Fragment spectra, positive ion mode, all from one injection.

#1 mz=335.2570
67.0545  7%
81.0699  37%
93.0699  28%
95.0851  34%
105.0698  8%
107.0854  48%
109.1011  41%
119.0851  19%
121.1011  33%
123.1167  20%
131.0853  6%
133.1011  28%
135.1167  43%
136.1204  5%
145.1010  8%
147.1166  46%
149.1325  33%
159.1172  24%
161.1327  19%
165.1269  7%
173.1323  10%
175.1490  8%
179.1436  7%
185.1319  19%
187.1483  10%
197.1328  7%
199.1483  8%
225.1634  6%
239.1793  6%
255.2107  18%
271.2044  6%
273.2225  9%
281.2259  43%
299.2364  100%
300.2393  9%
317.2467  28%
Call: Assigned ions: 299.2364 C21H31O+, 147.1166 C11H15+, 107.0854 C8H11+. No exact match. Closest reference: Androstane-3,17-diol, CC12CCC3C(CCC4CC(O)CCC43C)C1CCC2O ([M+H]+ 293.2475), shifted by +42.0106 (+C2H2O). Ion C21H35O3+, neutral C21H34O3. Treat the relationship as a lead only. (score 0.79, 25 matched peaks). RT = 4.9 min

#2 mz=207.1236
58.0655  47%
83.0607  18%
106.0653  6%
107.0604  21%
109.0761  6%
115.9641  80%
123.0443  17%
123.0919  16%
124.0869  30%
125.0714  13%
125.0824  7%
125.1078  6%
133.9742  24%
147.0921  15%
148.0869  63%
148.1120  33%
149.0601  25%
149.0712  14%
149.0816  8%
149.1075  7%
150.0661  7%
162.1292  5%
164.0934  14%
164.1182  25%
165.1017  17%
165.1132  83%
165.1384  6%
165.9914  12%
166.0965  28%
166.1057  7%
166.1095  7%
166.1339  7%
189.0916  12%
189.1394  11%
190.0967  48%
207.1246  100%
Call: Fragment formulas: 190.0967 C10H12N3O+, 165.1132 C8H13N4+, 148.0869 C8H10N3+. Ion formula C10H15N4O+; adduct and structure open. (p = 1.00). RT = 11.8 min

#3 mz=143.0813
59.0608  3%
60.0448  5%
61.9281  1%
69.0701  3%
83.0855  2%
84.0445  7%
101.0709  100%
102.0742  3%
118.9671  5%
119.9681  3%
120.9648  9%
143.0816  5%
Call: Main product ions: 101.0709 C4H9N2O+, 84.0445 C4H6NO+. Ion C6H11N2O2+, likely [M+H]+ of C6H10N2O2; structure open. (p = 0.94). RT = 11.8 min.
Possible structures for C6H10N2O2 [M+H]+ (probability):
- N-[(Z)-2-acetamidoethenyl]acetamide, CC(=O)NC=CNC(C)=O, p=0.22
- CC(=O)N=C(C)NC(C)=O (in silico), p=0.09
- something else, p=0.69

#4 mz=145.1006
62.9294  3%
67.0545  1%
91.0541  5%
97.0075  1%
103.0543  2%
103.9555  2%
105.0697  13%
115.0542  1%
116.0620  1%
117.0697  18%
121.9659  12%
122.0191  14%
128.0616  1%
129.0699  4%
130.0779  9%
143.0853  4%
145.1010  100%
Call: Assigned ions: 117.0697 C9H9+, 105.0697 C8H9+, 91.0541 C7H7+. Ion formula C11H13+; adduct and structure open. (p = 1.00). RT = 4.5 min

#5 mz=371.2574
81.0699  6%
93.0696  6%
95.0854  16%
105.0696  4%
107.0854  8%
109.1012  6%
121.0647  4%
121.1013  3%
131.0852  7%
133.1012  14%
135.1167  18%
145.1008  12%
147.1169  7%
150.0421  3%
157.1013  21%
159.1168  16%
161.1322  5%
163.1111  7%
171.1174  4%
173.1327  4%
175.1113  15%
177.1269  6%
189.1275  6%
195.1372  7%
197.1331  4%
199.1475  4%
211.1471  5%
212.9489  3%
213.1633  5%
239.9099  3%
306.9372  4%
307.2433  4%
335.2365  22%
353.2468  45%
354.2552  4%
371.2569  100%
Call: Level 3: related to the [M+H-H2O]+ ion of 9-acetyl-17-hydroxy-10,14-dimethyl-20-oxahexacyclo[11.9.0.0<2,10>.0<4,9>.0<14, 19>.0<19,21>]docosane, CC(=O)C12CCCCC1CC1C3CC4OC45CC(O)CCC5(C)C3CCC12C, with +O -CH2 (+1.9793 Da). That gives C24H35O3+. Treat the relationship as a lead only. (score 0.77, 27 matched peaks). RT = 4.9 min

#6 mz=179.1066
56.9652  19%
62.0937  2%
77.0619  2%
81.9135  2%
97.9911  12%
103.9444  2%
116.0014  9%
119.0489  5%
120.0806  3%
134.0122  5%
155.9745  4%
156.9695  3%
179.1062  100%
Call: No annotation. RT = 2.9 min

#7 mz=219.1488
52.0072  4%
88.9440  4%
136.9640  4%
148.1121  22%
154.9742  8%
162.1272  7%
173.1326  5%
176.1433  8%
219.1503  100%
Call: Assigned ions: 176.1433 C12H18N+, 162.1272 C11H16N+, 148.1121 C10H14N+. Ion C13H19N2O+, likely [M+H]+ of C13H18N2O; structure open. (p = 0.93). RT = 6.3 min

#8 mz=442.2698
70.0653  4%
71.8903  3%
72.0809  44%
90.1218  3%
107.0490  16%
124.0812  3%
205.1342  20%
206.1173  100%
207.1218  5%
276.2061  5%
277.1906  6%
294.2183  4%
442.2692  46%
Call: Main product ions: 206.1173 C12H16NO2+, 205.1342 C12H17N2O+, 107.0490 C7H7O+, 72.0809 C4H10N+. Ion C25H36N3O4+, likely [M+H]+ of C25H35N3O4; structure open. Likely class: Phenols. (p = 0.95). RT = 2.8 min.
Possible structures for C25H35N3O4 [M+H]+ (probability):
- NCCCCN(CCCNC(=O)CCc1ccc(O)cc1)C(=O)CCc1ccc(O)cc1 (in silico), p=0.17
- O=C(CCc1ccc(O)cc1)NCCCCNCCCNC(=O)CCc1ccc(O)cc1 (in silico), p=0.03
- something else, p=0.80

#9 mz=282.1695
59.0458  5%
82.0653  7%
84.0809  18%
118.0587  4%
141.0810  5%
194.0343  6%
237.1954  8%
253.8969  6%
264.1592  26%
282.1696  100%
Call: Fragments: 264.1592 C15H22NO3+, 84.0809 C5H10N+, 82.0653 C5H8N+. Ion C15H24NO4+, likely [M+H]+ of C15H23NO4; structure open. (p = 0.95). RT = 2.6 min.
Possible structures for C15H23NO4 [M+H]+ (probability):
- ethyl 4-[bis(2-hydroxypropyl)amino]benzoate, CCOC(=O)c1ccc(N(CC(C)O)CC(C)O)cc1, p=0.41
- something else, p=0.59

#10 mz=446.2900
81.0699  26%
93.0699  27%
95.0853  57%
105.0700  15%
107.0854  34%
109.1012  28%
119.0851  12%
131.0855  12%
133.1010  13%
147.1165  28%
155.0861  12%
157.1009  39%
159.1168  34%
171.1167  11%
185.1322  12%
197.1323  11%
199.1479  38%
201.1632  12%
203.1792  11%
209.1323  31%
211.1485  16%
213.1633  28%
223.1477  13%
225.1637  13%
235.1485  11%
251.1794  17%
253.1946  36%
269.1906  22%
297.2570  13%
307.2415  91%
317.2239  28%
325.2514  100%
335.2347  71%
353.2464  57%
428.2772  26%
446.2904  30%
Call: Ion formula C26H40NO5+; adduct and structure open. Likely class: Steroids and steroid derivatives. (p = 0.99). RT = 4.2 min.
Possible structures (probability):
- Glyco-delta22-omega-muricholic acid, CC(C=CC(=O)NCC(=O)O)C1CCC2C3C(O)C(O)C4CC(O)CCC4(C)C3CCC12C as [M+H-H2O]+, p=0.06
- CC(=CCC(=O)NCC(=O)O)C1CCC2C3C(=O)CC4CC(O)CCC4(C)C3CCC12C as [M+H]+ (in silico), p=0.04
- something else, p=0.90

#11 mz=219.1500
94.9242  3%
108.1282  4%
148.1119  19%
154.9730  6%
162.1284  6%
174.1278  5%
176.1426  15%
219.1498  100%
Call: Ion C13H19N2O+, likely [M+H]+ of C13H18N2O; structure open. (p = 0.97). RT = 6.8 min

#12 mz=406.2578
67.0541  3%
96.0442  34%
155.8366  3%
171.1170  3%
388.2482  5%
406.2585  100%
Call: Ion formula C23H36NO5+; adduct and structure open. (p = 0.99). RT = 4.7 min

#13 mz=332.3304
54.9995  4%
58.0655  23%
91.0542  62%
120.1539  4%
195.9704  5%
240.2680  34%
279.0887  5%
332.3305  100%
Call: Fragments: 240.2680 C16H34N+, 91.0542 C7H7+, 58.0655 C3H8N+. Ion formula C23H42N+; adduct and structure open. Likely class: Benzene and substituted derivatives. (p = 1.00). RT = 7.2 min

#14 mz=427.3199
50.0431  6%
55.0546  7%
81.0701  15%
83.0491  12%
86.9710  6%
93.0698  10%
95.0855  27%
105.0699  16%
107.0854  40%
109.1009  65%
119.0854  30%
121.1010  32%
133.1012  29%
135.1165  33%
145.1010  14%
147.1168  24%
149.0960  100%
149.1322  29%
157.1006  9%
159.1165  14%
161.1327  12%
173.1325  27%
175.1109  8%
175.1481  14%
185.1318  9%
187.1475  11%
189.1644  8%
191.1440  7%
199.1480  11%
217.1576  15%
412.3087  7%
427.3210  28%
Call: Ion formula C28H43O3+; adduct and structure open. (p = 1.00). RT = 5.2 min

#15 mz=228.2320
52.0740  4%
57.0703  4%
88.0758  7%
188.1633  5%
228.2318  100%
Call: Peaks explained: 88.0758 C4H10NO+, 57.0703 C4H9+. Ion C14H30NO+, likely [M+H]+ of C14H29NO; structure open. (p = 0.93). RT = 6.8 min.
Possible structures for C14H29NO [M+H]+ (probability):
- Tetradecanamide, CCCCCCCCCCCCCC(N)=O, p=0.47
- 4-decylmorpholine, CCCCCCCCCCN1CCOCC1, p=0.09
- N-dodecylacetamide, CCCCCCCCCCCCNC(C)=O, p=0.04
- CC(=O)NCCCCCCCCCC(C)C (in silico), p=0.03
- something else, p=0.37

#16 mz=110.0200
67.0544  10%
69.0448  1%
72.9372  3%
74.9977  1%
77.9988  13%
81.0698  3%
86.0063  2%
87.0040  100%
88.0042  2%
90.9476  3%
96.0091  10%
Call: No annotation. RT = 5.7 min

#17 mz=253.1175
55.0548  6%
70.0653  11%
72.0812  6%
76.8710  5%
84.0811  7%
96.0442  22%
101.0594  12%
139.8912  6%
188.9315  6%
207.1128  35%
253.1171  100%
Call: Ion formula probably C12H17N2O4+. (p = 0.78). RT = 0.6 min

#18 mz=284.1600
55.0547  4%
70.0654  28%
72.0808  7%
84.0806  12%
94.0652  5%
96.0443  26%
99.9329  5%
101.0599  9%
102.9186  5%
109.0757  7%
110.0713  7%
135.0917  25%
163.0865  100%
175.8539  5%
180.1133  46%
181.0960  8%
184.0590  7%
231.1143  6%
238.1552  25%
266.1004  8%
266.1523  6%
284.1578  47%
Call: Fragment formulas: 180.1133 C9H14N3O+, 163.0865 C9H11N2O+, 70.0654 C4H8N+. Ion formula C13H22N3O4+; adduct and structure open. (p = 0.97). RT = 0.5 min

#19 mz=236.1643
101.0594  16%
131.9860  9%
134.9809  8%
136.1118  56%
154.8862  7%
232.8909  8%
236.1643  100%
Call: Peaks explained: 136.1118 C9H14N+, 101.0594 C5H9O2+. Ion formula C14H22NO2+; adduct and structure open. (p = 0.98). RT = 1.8 min

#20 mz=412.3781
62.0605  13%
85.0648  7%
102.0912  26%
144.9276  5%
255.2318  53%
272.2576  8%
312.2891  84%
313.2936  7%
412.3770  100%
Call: Ion C25H50NO3+, likely [M+H]+ of C25H49NO3; structure open. Likely class: Fatty Acyls. (p = 0.89). RT = 6.6 min.
Possible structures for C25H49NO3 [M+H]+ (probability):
- CCCCCCCCCCCCCC(=O)OCCN1C(C)(C)CC(O)CC1(C)C (in silico), p=0.18
- something else, p=0.82

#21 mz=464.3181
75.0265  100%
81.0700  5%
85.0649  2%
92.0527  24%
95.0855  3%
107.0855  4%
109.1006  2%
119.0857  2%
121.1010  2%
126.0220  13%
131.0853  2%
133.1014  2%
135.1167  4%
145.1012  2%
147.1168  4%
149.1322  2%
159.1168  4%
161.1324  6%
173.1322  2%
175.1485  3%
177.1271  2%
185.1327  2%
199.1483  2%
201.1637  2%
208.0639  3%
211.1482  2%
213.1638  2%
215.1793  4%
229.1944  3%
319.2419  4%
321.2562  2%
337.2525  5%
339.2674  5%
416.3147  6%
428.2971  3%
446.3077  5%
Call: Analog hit: a known compound | CSCCNC1CCC2(C)C(C1)CC(O)C1C2CC(O)C2(C)C(C(C)CCC(=O)O)CCC12 | [M+H]+ | delta -18.0106 | -H2O. That gives C27H46NO3S+. The formula is firmer than the structure. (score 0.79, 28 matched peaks). RT = 4.7 min

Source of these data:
Source: Rattus
Mass spectrometer: Q Exactive
Preparation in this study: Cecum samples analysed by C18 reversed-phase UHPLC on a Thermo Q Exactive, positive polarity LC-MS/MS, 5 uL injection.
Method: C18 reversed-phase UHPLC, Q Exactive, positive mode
Material: cecum
Dataset: SEED - Rat Cecum
